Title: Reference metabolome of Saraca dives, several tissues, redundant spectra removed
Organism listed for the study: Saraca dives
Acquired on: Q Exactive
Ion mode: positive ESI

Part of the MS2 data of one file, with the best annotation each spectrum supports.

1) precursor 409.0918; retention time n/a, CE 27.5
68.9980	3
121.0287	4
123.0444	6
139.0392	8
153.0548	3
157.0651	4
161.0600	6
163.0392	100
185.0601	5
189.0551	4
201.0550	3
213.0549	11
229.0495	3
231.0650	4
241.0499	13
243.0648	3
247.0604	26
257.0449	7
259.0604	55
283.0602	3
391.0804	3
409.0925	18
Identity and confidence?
The ion is C22H17O8+.
Annotated peaks: m/z 121.0287 C7H5O2+; m/z 123.0444 C7H7O2+; m/z 139.0392 C7H7O3+; m/z 161.0600 C10H9O2+; m/z 163.0392 C9H7O3+; m/z 185.0601 C12H9O2+; m/z 189.0551 C11H9O3+; m/z 213.0549 C13H9O3+ loss of C9H8O5; m/z 231.0650 C13H11O4+ loss of C9H6O4; m/z 241.0499 C14H9O4+ loss of C8H8O4; m/z 247.0604 C13H11O5+ loss of C9H6O3; m/z 257.0449 C14H9O5+ loss of C8H8O3; m/z 259.0604 C14H11O5+ loss of C8H6O3; m/z 409.0925 precursor

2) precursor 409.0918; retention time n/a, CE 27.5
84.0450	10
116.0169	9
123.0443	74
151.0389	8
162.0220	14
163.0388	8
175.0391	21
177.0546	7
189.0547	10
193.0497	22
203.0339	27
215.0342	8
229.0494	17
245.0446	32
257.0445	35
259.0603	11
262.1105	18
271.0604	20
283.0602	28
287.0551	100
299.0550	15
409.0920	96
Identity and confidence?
The ion is C22H17O8+.
Annotated peaks: m/z 123.0443 C7H7O2+; m/z 151.0389 C8H7O3+; m/z 163.0388 C9H7O3+; m/z 175.0391 C10H7O3+; m/z 177.0546 C10H9O3+; m/z 189.0547 C11H9O3+; m/z 193.0497 C10H9O4+; m/z 203.0339 C11H7O4+; m/z 215.0342 C12H7O4+ loss of C10H10O4; m/z 229.0494 C13H9O4+ loss of C9H8O4; m/z 245.0446 C13H9O5+ loss of C9H8O3; m/z 257.0445 C14H9O5+ loss of C8H8O3; m/z 259.0603 C14H11O5+ loss of C8H6O3; m/z 271.0604 C15H11O5+ loss of C7H6O3; m/z 283.0602 C16H11O5+ loss of C6H6O3; m/z 287.0551 C15H11O6+ loss of C7H6O2; m/z 299.0550 C16H11O6+ loss of C6H6O2; m/z 409.0920 precursor

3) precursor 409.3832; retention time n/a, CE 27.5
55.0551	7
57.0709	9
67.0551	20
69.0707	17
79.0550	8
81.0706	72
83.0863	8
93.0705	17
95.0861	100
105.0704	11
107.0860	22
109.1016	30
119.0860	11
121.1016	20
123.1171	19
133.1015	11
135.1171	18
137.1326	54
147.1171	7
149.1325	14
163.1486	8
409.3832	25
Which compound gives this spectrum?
The ion is C30H49+.
Annotated peaks: m/z 55.0551 C4H7+; m/z 57.0709 C4H9+; m/z 67.0551 C5H7+; m/z 69.0707 C5H9+; m/z 79.0550 C6H7+; m/z 81.0706 C6H9+; m/z 83.0863 C6H11+; m/z 93.0705 C7H9+; m/z 95.0861 C7H11+; m/z 105.0704 C8H9+; m/z 107.0860 C8H11+; m/z 109.1016 C8H13+; m/z 119.0860 C9H11+; m/z 121.1016 C9H13+; m/z 123.1171 C9H15+; m/z 133.1015 C10H13+; m/z 135.1171 C10H15+; m/z 137.1326 C10H17+; m/z 147.1171 C11H15+; m/z 149.1325 C11H17+; m/z 163.1486 C12H19+; m/z 409.3832 precursor

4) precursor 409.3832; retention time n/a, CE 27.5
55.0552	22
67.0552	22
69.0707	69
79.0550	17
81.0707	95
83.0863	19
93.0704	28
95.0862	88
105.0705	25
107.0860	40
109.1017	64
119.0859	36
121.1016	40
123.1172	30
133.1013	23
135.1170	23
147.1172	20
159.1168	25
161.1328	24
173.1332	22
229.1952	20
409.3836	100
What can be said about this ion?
The ion is C30H49+.
Annotated peaks: m/z 55.0552 C4H7+; m/z 67.0552 C5H7+; m/z 69.0707 C5H9+; m/z 79.0550 C6H7+; m/z 81.0707 C6H9+; m/z 83.0863 C6H11+; m/z 93.0704 C7H9+; m/z 95.0862 C7H11+; m/z 105.0705 C8H9+; m/z 107.0860 C8H11+; m/z 109.1017 C8H13+; m/z 119.0859 C9H11+; m/z 121.1016 C9H13+; m/z 123.1172 C9H15+; m/z 133.1013 C10H13+; m/z 135.1170 C10H15+; m/z 147.1172 C11H15+; m/z 159.1168 C12H15+; m/z 161.1328 C12H17+; m/z 173.1332 C13H17+; m/z 229.1952 C17H25+ loss of C13H24; m/z 409.3836 precursor

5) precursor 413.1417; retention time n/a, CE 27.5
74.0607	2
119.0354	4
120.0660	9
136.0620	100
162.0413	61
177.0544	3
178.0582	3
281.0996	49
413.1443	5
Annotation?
Level 2: N6-Threonylcarbamoyladenosine | C15H20N6O8 | [M+H]+ | O=C(Nc1ncnc2c1ncn2C1OC(CO)C(O)C1O)NC(C(=O)O)C(C)O. Belongs to Nucleosides, nucleotides, and analogues > Purine nucleosides.
Annotated peaks: m/z 74.0607 C3H8NO+; m/z 119.0354 C5H3N4+; m/z 120.0660 C4H10NO3+; m/z 136.0620 C5H6N5+ protonated adenine; m/z 162.0413 C6H4N5O+; m/z 281.0996 C10H13N6O4+ loss of C5H8O4; m/z 413.1443 precursor

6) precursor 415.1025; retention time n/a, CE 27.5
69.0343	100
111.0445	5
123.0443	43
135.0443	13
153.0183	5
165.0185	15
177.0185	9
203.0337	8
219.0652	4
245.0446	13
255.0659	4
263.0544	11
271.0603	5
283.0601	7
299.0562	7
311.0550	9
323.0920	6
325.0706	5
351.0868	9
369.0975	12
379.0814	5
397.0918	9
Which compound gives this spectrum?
The ion is C21H19O9+.
Annotated peaks: m/z 69.0343 C4H5O+; m/z 111.0445 C6H7O2+; m/z 123.0443 C7H7O2+; m/z 135.0443 C8H7O2+; m/z 153.0183 C7H5O4+; m/z 165.0185 C8H5O4+; m/z 177.0185 C9H5O4+; m/z 203.0337 C11H7O4+; m/z 219.0652 C12H11O4+ loss of C9H8O5; m/z 245.0446 C13H9O5+ loss of C8H10O4; m/z 255.0659 C15H11O4+ loss of C6H8O5; m/z 271.0603 C15H11O5+ loss of C6H8O4; m/z 283.0601 C16H11O5+ loss of C5H8O4; m/z 299.0562 C16H11O6+ loss of C5H8O3; m/z 311.0550 C17H11O6+ loss of C4H8O3; m/z 323.0920 C19H15O5+ loss of C2H4O4; m/z 325.0706 C18H13O6+ loss of C3H6O3; m/z 351.0868 C20H15O6+ loss of CH2O2 + H2O; m/z 369.0975 C20H17O7+ loss of CH2O2; m/z 379.0814 C21H15O7+ loss of 2 H2O; m/z 397.0918 C21H17O8+ loss of H2O

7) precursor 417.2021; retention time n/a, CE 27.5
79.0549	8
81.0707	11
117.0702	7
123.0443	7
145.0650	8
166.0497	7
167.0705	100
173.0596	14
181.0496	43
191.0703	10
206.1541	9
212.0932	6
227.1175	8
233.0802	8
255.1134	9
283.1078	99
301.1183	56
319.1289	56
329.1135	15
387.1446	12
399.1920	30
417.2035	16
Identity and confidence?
Ion C22H29N2O6+, likely [M+H]+ of C22H28N2O6; structure open.
Annotated peaks: m/z 79.0549 C6H7+; m/z 81.0707 C6H9+; m/z 117.0702 C9H9+; m/z 123.0443 C7H7O2+; m/z 145.0650 C10H9O+; m/z 166.0497 C8H8NO3+; m/z 167.0705 C9H11O3+; m/z 173.0596 C11H9O2+; m/z 181.0496 C9H9O4+; m/z 191.0703 C11H11O3+; m/z 206.1541 C13H20NO+; m/z 227.1175 C14H15N2O+ loss of C8H14O5; m/z 233.0802 C13H13O4+ loss of C9H16N2O2; m/z 255.1134 C15H15N2O2+ loss of C7H14O4; m/z 283.1078 C16H15N2O3+ loss of C6H14O3; m/z 301.1183 C16H17N2O4+ loss of C6H12O2; m/z 319.1289 C16H19N2O5+ loss of C6H10O; m/z 329.1135 C17H17N2O5+ loss of C5H12O; m/z 399.1920 C22H27N2O5+ loss of H2O; m/z 417.2035 precursor

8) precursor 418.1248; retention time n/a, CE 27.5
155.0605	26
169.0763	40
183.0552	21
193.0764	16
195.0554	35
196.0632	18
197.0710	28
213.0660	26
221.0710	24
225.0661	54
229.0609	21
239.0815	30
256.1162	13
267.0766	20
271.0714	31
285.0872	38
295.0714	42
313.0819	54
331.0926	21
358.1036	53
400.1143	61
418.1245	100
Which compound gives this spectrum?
Ion C19H20N3O8+, likely [M+H]+ of C19H19N3O8; structure open. Class: Harmala alkaloids.
Annotated peaks: m/z 155.0605 C10H7N2+; m/z 169.0763 C11H9N2+; m/z 183.0552 C11H7N2O+; m/z 193.0764 C13H9N2+; m/z 195.0554 C12H7N2O+; m/z 196.0632 C12H8N2O+•; m/z 197.0710 C12H9N2O+; m/z 213.0660 C12H9N2O2+; m/z 221.0710 C14H9N2O+ loss of C5H11NO7; m/z 225.0661 C13H9N2O2+ loss of C6H11NO6; m/z 229.0609 C12H9N2O3+ loss of C7H11NO5; m/z 239.0815 C14H11N2O2+ loss of C5H9NO6; m/z 267.0766 C15H11N2O3+ loss of C4H9NO5; m/z 271.0714 C14H11N2O4+ loss of C5H9NO4; m/z 285.0872 C15H13N2O4+ loss of C4H7NO4; m/z 295.0714 C16H11N2O4+ loss of C3H9NO4; m/z 313.0819 C16H13N2O5+ loss of C3H7NO3; m/z 331.0926 C16H15N2O6+ loss of C3H5NO2; m/z 358.1036 C17H16N3O6+ loss of C2H4O2; m/z 400.1143 C19H18N3O7+ loss of H2O; m/z 418.1245 precursor

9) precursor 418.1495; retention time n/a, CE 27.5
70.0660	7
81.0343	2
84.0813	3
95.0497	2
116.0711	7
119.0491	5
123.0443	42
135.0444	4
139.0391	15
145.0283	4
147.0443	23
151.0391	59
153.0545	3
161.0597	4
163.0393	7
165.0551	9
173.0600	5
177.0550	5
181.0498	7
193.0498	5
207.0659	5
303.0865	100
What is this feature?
The ion is C21H24NO8+. Class: Flavonoids.
Annotated peaks: m/z 70.0660 C4H8N+; m/z 116.0711 C5H10NO2+; m/z 119.0491 C8H7O+; m/z 123.0443 C7H7O2+; m/z 135.0444 C8H7O2+; m/z 139.0391 C7H7O3+; m/z 147.0443 C9H7O2+; m/z 151.0391 C8H7O3+; m/z 161.0597 C10H9O2+; m/z 163.0393 C9H7O3+; m/z 165.0551 C9H9O3+; m/z 173.0600 C11H9O2+; m/z 177.0550 C10H9O3+; m/z 181.0498 C9H9O4+; m/z 193.0498 C10H9O4+; m/z 207.0659 C11H11O4+; m/z 303.0865 C16H15O6+ loss of C5H9NO2

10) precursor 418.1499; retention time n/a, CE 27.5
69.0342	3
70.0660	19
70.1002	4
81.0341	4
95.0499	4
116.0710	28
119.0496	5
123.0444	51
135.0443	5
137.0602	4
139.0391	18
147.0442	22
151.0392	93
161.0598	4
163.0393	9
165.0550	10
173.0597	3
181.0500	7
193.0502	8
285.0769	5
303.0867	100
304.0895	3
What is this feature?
Ion C21H24NO8+, likely [M+H]+ of C21H23NO8; structure open. Class: Flavonoids.
Candidates for C21H23NO8 [M+H]+, with the chance of each: O=C(O)C1CCCN1Cc1c(O)cc(O)c2c1OC(c1ccc(O)c(O)c1)C(O)C2 (in silico) 17%; other 83%
Annotated peaks: m/z 70.0660 C4H8N+; m/z 95.0499 C6H7O+; m/z 116.0710 C5H10NO2+; m/z 119.0496 C8H7O+; m/z 123.0444 C7H7O2+; m/z 135.0443 C8H7O2+; m/z 139.0391 C7H7O3+; m/z 147.0442 C9H7O2+; m/z 151.0392 C8H7O3+; m/z 163.0393 C9H7O3+; m/z 165.0550 C9H9O3+; m/z 181.0500 C9H9O4+; m/z 193.0502 C10H9O4+; m/z 285.0769 C16H13O5+ loss of C5H11NO3; m/z 303.0867 C16H15O6+ loss of C5H9NO2

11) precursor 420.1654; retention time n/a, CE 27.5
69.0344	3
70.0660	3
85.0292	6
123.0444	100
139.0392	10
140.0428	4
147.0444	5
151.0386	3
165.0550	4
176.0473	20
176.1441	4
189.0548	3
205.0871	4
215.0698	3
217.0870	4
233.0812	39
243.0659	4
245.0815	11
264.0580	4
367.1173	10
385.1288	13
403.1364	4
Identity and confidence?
Ion C21H26NO8+, likely [M+NH4]+ of C21H22O8; structure open.
Annotated peaks: m/z 85.0292 C4H5O2+; m/z 123.0444 C7H7O2+; m/z 139.0392 C7H7O3+; m/z 147.0444 C9H7O2+; m/z 165.0550 C9H9O3+; m/z 176.0473 C10H8O3+•; m/z 176.1441 C12H18N+; m/z 217.0870 C13H13O3+; m/z 233.0812 C13H13O4+ loss of C8H13NO4; m/z 245.0815 C14H13O4+ loss of C7H13NO4; m/z 367.1173 C21H19O6+ loss of 2 H2O + NH3; m/z 385.1288 C21H21O7+ loss of H2O + NH3

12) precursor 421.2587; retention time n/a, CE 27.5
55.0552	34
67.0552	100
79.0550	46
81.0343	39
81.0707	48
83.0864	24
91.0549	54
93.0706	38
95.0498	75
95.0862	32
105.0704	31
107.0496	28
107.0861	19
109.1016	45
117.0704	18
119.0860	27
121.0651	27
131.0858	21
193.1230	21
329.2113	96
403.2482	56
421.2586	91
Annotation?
The ion is C24H37O6+.
Annotated peaks: m/z 55.0552 C4H7+; m/z 67.0552 C5H7+; m/z 79.0550 C6H7+; m/z 81.0343 C5H5O+; m/z 81.0707 C6H9+; m/z 83.0864 C6H11+; m/z 91.0549 C7H7+; m/z 93.0706 C7H9+; m/z 95.0498 C6H7O+; m/z 95.0862 C7H11+; m/z 105.0704 C8H9+; m/z 107.0496 C7H7O+; m/z 107.0861 C8H11+; m/z 109.1016 C8H13+; m/z 117.0704 C9H9+; m/z 119.0860 C9H11+; m/z 121.0651 C8H9O+; m/z 131.0858 C10H11+; m/z 193.1230 C12H17O2+; m/z 329.2113 C21H29O3+ loss of C3H8O3; m/z 403.2482 C24H35O5+ loss of H2O; m/z 421.2586 precursor

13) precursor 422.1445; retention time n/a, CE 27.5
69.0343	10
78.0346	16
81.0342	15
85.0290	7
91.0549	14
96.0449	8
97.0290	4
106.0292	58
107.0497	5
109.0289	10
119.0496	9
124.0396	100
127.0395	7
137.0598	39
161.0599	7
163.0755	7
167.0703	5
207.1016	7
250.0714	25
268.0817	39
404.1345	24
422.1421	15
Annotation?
The ion is C20H24NO9+. Class: Organooxygen compounds.
Annotated peaks: m/z 69.0343 C4H5O+; m/z 78.0346 C5H4N+; m/z 81.0342 C5H5O+; m/z 85.0290 C4H5O2+; m/z 91.0549 C7H7+; m/z 96.0449 C5H6NO+; m/z 97.0290 C5H5O2+; m/z 106.0292 C6H4NO+; m/z 107.0497 C7H7O+; m/z 109.0289 C6H5O2+; m/z 119.0496 C8H7O+; m/z 124.0396 C6H6NO2+; m/z 127.0395 C6H7O3+; m/z 137.0598 C8H9O2+; m/z 161.0599 C10H9O2+; m/z 163.0755 C10H11O2+; m/z 167.0703 C9H11O3+; m/z 207.1016 C12H15O3+; m/z 250.0714 C12H12NO5+ loss of C8H12O4; m/z 268.0817 C12H14NO6+ loss of C8H10O3; m/z 404.1345 C20H22NO8+ loss of H2O; m/z 422.1421 precursor

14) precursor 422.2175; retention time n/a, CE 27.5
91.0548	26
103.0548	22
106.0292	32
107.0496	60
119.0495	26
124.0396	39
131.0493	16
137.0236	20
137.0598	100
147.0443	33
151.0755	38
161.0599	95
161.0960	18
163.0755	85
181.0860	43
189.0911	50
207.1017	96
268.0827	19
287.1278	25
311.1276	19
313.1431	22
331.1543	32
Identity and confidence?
The ion is C22H32NO7+.
Annotated peaks: m/z 91.0548 C7H7+; m/z 103.0548 C8H7+; m/z 107.0496 C7H7O+; m/z 119.0495 C8H7O+; m/z 131.0493 C9H7O+; m/z 137.0236 C7H5O3+; m/z 137.0598 C8H9O2+; m/z 147.0443 C9H7O2+; m/z 151.0755 C9H11O2+; m/z 161.0599 C10H9O2+; m/z 161.0960 C11H13O+; m/z 163.0755 C10H11O2+; m/z 181.0860 C10H13O3+; m/z 189.0911 C12H13O2+; m/z 207.1017 C12H15O3+; m/z 268.0827 C12H14NO6+ loss of C10H18O; m/z 287.1278 C17H19O4+ loss of C5H13NO3; m/z 311.1276 C19H19O4+ loss of C3H13NO3; m/z 313.1431 C19H21O4+ loss of C3H11NO3; m/z 331.1543 C19H23O5+ loss of C3H9NO2

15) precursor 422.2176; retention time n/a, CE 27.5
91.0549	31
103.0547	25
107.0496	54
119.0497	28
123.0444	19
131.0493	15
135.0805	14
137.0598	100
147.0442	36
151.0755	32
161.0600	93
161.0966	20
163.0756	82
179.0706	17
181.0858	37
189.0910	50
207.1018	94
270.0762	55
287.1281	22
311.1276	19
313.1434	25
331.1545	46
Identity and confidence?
Ion C22H32NO7+, likely [M+NH4]+ of C22H28O7; structure open.
Annotated peaks: m/z 91.0549 C7H7+; m/z 103.0547 C8H7+; m/z 107.0496 C7H7O+; m/z 119.0497 C8H7O+; m/z 123.0444 C7H7O2+; m/z 131.0493 C9H7O+; m/z 135.0805 C9H11O+; m/z 137.0598 C8H9O2+; m/z 147.0442 C9H7O2+; m/z 151.0755 C9H11O2+; m/z 161.0600 C10H9O2+; m/z 161.0966 C11H13O+; m/z 163.0756 C10H11O2+; m/z 179.0706 C10H11O3+; m/z 181.0858 C10H13O3+; m/z 189.0910 C12H13O2+; m/z 207.1018 C12H15O3+; m/z 287.1281 C17H19O4+ loss of C5H13NO3; m/z 311.1276 C19H19O4+ loss of C3H13NO3; m/z 313.1434 C19H21O4+ loss of C3H11NO3; m/z 331.1545 C19H23O5+ loss of C3H9NO2

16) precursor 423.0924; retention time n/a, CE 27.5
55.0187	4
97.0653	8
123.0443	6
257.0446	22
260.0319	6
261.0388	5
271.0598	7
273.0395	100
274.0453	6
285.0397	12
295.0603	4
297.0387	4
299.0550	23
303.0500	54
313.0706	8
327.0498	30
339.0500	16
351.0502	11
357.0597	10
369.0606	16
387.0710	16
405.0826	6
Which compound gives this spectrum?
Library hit: Mangiferin; C19H18O11; [M+H]+; O=c1c2cc(O)c(O)cc2oc2cc(O)c(C3OC(CO)C(O)C(O)C3O)c(O)c12. Ambiguous: 2-C-beta-Glucofuranosylmangiferin (O=c1c2cc(O)c(O)cc2oc2cc(O)c(C3OC(C(O)CO)C(O)C3O)c(O)c12) fits too. Belongs to Benzopyrans.
Annotated peaks: m/z 55.0187 C3H3O+; m/z 257.0446 C14H9O5+ loss of C5H10O6; m/z 261.0388 C13H9O6+ loss of C6H10O5; m/z 271.0598 C15H11O5+ loss of C4H8O6; m/z 273.0395 C14H9O6+ loss of C5H10O5; m/z 285.0397 C15H9O6+ loss of C4H10O5; m/z 295.0603 C17H11O5+ loss of C2H8O6; m/z 299.0550 C16H11O6+ loss of C3H8O5; m/z 303.0500 C15H11O7+ loss of C4H8O4; m/z 313.0706 C17H13O6+ loss of C2H6O5; m/z 327.0498 C17H11O7+ loss of C2H8O4; m/z 339.0500 C18H11O7+ loss of CH8O4; m/z 351.0502 C19H11O7+ loss of H8O4; m/z 369.0606 C19H13O8+ loss of 3 H2O; m/z 387.0710 C19H15O9+ loss of 2 H2O; m/z 405.0826 C19H17O10+ loss of H2O

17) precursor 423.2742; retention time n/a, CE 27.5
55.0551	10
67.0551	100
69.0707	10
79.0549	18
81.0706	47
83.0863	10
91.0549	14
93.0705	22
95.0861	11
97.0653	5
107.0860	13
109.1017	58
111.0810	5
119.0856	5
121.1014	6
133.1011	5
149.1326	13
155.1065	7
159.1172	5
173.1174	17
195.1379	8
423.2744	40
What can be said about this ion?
The ion is C24H39O6+. Class: Fatty Acyls.
Annotated peaks: m/z 55.0551 C4H7+; m/z 67.0551 C5H7+; m/z 69.0707 C5H9+; m/z 79.0549 C6H7+; m/z 81.0706 C6H9+; m/z 83.0863 C6H11+; m/z 91.0549 C7H7+; m/z 93.0705 C7H9+; m/z 95.0861 C7H11+; m/z 97.0653 C6H9O+; m/z 107.0860 C8H11+; m/z 109.1017 C8H13+; m/z 111.0810 C7H11O+; m/z 119.0856 C9H11+; m/z 121.1014 C9H13+; m/z 133.1011 C10H13+; m/z 149.1326 C11H17+; m/z 155.1065 C9H15O2+; m/z 159.1172 C12H15+; m/z 173.1174 C9H17O3+; m/z 195.1379 C12H19O2+; m/z 423.2744 precursor

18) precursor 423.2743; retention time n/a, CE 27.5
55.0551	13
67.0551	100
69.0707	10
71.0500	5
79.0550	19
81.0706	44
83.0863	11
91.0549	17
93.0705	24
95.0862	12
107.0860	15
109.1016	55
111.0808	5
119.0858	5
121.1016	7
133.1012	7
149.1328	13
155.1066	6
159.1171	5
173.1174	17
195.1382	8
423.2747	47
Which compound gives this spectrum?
The ion is C24H39O6+. Class: Fatty Acyls.
Annotated peaks: m/z 55.0551 C4H7+; m/z 67.0551 C5H7+; m/z 69.0707 C5H9+; m/z 71.0500 C4H7O+; m/z 79.0550 C6H7+; m/z 81.0706 C6H9+; m/z 83.0863 C6H11+; m/z 91.0549 C7H7+; m/z 93.0705 C7H9+; m/z 95.0862 C7H11+; m/z 107.0860 C8H11+; m/z 109.1016 C8H13+; m/z 111.0808 C7H11O+; m/z 119.0858 C9H11+; m/z 121.1016 C9H13+; m/z 133.1012 C10H13+; m/z 149.1328 C11H17+; m/z 155.1066 C9H15O2+; m/z 159.1171 C12H15+; m/z 173.1174 C9H17O3+; m/z 195.1382 C12H19O2+; m/z 423.2747 precursor

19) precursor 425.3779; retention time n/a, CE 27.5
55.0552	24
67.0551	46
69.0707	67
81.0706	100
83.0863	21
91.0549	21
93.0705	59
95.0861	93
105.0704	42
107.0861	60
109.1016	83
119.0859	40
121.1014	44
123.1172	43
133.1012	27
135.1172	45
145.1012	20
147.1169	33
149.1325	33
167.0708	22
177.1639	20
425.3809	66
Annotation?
The ion is C30H49O+.
Annotated peaks: m/z 55.0552 C4H7+; m/z 67.0551 C5H7+; m/z 69.0707 C5H9+; m/z 81.0706 C6H9+; m/z 83.0863 C6H11+; m/z 91.0549 C7H7+; m/z 93.0705 C7H9+; m/z 95.0861 C7H11+; m/z 105.0704 C8H9+; m/z 107.0861 C8H11+; m/z 109.1016 C8H13+; m/z 119.0859 C9H11+; m/z 121.1014 C9H13+; m/z 123.1172 C9H15+; m/z 133.1012 C10H13+; m/z 135.1172 C10H15+; m/z 145.1012 C11H13+; m/z 147.1169 C11H15+; m/z 149.1325 C11H17+; m/z 177.1639 C13H21+; m/z 425.3809 precursor

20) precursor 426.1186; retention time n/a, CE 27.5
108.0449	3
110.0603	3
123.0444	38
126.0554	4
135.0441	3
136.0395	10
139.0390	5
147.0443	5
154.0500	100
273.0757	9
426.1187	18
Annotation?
The ion is best explained as C22H20NO8+.
Annotated peaks: m/z 123.0444 C7H7O2+; m/z 139.0390 C7H7O3+; m/z 147.0443 C9H7O2+; m/z 154.0500 C7H8NO3+; m/z 273.0757 C15H13O5+ loss of C7H7NO3; m/z 426.1187 precursor
